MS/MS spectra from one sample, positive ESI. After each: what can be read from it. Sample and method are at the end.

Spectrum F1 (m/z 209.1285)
strong (>30%): 191.1180 [C11H15N2O+ (H2O lost)] 209.1286 [C11H17N2O2+ (precursor)]
medium (5-30%): 84.9598 176.0944
weak (<5%): 110.0603 [C6H8NO+ (C5H9NO lost)] 143.9968 148.1121 [C10H14N+ (CH3NO2 lost)]
-> Tentative composition C11H17N2O2+. tR 2.5 min.

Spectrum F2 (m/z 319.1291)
strong (>30%): 255.0768 [C14H11N2O3+ (C2H8O2 lost)] 287.1033 [C15H15N2O4+ (CH4O lost)] 319.1286 [C16H19N2O5+ (precursor)]
medium (5-30%): 273.0876 [C14H13N2O4+ (C2H6O lost)] 301.1164 301.1504
weak (<5%): 227.0817 [C13H11N2O2+ (C3H8O3 lost)] 283.1330 301.0810
-> Tentative composition C16H19N2O5+. tR 3.6 min.

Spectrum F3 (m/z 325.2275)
strong (>30%): 281.1649 [C18H21N2O+ (C3H8 lost)] 325.2276 [C21H29N2O+ (precursor)]
medium (5-30%): 176.1071 [C11H14NO+] 296.1883 [C19H24N2O+•]
weak (<5%): 81.0700 [C6H9+] 95.0855 [C7H11+] 97.1012 [C7H13+] 109.1012 [C8H13+] 123.1169 [C9H15+] 148.0755 [C9H10NO+] 307.2628
-> Ion formula C21H29N2O+; adduct and structure open. Class: Benzene and substituted derivatives. tR 10.5 min.

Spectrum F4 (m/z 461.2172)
strong (>30%): 95.0857 [C7H11+] 107.0856 [C8H11+] 119.0854 [C9H11+] 121.1015 [C9H13+] 145.1012 [C11H13+] 149.0965 [C10H13O+] 169.1017 [C13H13+] 221.1325 [C17H17+] 223.1488 [C17H19+] 241.1227 [C16H17O2+] 253.1228 [C17H17O2+] 365.1741 [C23H25O4+ (C2H8O4 lost)] 383.1889 397.2022 [C24H29O5+ (CH2O2 + H2O lost)]
-> Ion formula C25H33O8+; adduct and structure open. tR 7.5 min.

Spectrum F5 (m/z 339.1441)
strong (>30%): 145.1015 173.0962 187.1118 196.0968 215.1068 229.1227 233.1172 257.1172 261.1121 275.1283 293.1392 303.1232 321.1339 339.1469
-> Not annotated. tR 5.0 min.

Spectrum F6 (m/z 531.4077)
strong (>30%): 105.0006 [C3H5O2S+]
medium (5-30%): 77.0062 [C2H5OS+] 81.0705 [C6H9+] 85.1015 [C6H13+] 97.1015 [C7H13+] 104.0098 109.1014 [C8H13+] 111.1173 [C8H15+] 204.9710 223.0935 303.8104 345.2145 531.4099 [C30H59O5S+ (precursor)]
-> C30H59O5S+; most likely C30H58O5S as [M+H]+. No structure assigned. Class: Carboxylic acids and derivatives. tR 11.3 min.
Candidates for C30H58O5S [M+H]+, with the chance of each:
0.30 Didodecyl 3,3'-sulphinylbispropionate, CCCCCCCCCCCCOC(=O)CC[S+]([O-])CCC(=O)OCCCCCCCCCCCC
0.04 CCCCCCCCCCCCOC(=O)CCSCCC(=O)OCCCCCCC(O)CCCCC
0.03 CCCCCCCCCCCCOC(=O)CCSCC(O)C(=O)OCCCCCCCCCCCC
0.03 CCCCCCCCCCCCOC(=O)CCSCCC(=O)OCCCCCCCCCCCCO (in silico)
0.60 other

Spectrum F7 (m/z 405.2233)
strong (>30%): 332.1343 [C14H22NO8+ (C4H11N lost)] 388.1963 [C18H30NO8+ (NH3 lost)]
medium (5-30%): 83.0494 [C5H7O+] 119.0857 [C9H11+] 175.0154 176.0192 211.1128 [C15H15O+] 276.0714 [C10H14NO8+] 299.1644 331.1301 387.2175 405.2278 [C18H33N2O8+ (precursor)]
weak (<5%): 159.1173 [C12H15+] 309.1855
-> Formula C18H32N2O8 ([M+H]+), rings plus double bonds: 4. No structure assigned. tR 9.6 min.

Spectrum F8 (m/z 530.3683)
strong (>30%): 104.1069 117.0546 [C5H9O3+] 435.2891 481.2953
medium (5-30%): 81.0701 [C6H9+] 83.0857 [C6H11+] 85.1013 [C6H13+] 89.0597 93.0699 [C7H9+] 95.0857 [C7H11+] 107.0856 [C8H11+] 109.1013 [C8H13+] 121.0648 [C8H9O+] 165.0913 [C10H13O2+]
-> Ion formula C28H52NO8+; adduct and structure open. tR 11.0 min.

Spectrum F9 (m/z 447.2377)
strong (>30%): 105.0699 [C8H9+] 107.0857 [C8H11+] 109.0645 [C7H9O+] 119.0854 [C9H11+] 121.1012 [C9H13+] 123.0804 [C8H11O+] 157.1010 [C12H13+] 159.1167 [C12H15+] 171.1172 [C13H15+] 185.0960 [C13H13O+] 189.0911 [C12H13O2+] 255.1371 415.1728 429.2260 [C25H33O6+ (H2O lost)]
-> Ion formula C25H35O7+; adduct and structure open. tR 8.8 min.

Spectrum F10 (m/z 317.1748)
strong (>30%): 271.1694 [C18H23O2+ (CH2O2 lost)] 299.1645 [C19H23O3+ (H2O lost)] 317.1749 [C19H25O4+ (precursor)]
medium (5-30%): 159.1167 [C12H15+] 171.1165 [C13H15+] 183.1168 [C14H15+] 211.1127 211.1485 [C16H19+] 225.1636 [C17H21+ (C2H4O4 lost)] 229.1227 [C15H17O2+ (C4H8O2 lost)] 239.1433 [C17H19O+ (C2H6O3 lost)] 253.1589 [C18H21O+ (CH2O2 + H2O lost)] 257.1535 [C17H21O2+ (C2H4O2 lost)] 281.1550
-> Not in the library, but it fragments like Psilostachyin B (C=C1C(=O)OC2C1CCC(C)=C1CCC(=O)OC12C) offset by +54.0470 = +C4H6. Formula C19H24O4, [M+H]+. The formula is firmer than the structure. tR 8.2 min.

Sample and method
Source given for the study: environmental samples
Acquired on: Q Exactive
Study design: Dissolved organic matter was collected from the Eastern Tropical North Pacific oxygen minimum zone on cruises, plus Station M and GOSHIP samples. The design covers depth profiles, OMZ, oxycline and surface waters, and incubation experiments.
Sample: method: C18 reverse phase, Q Exactive, positive ESI; material: dissolved organic matter from seawater (PPL extract); extract: solid phase extraction (PPL), methanol
Title: Lab ETNP 2017 and 2018
Tags: DOM, marine metabolomes
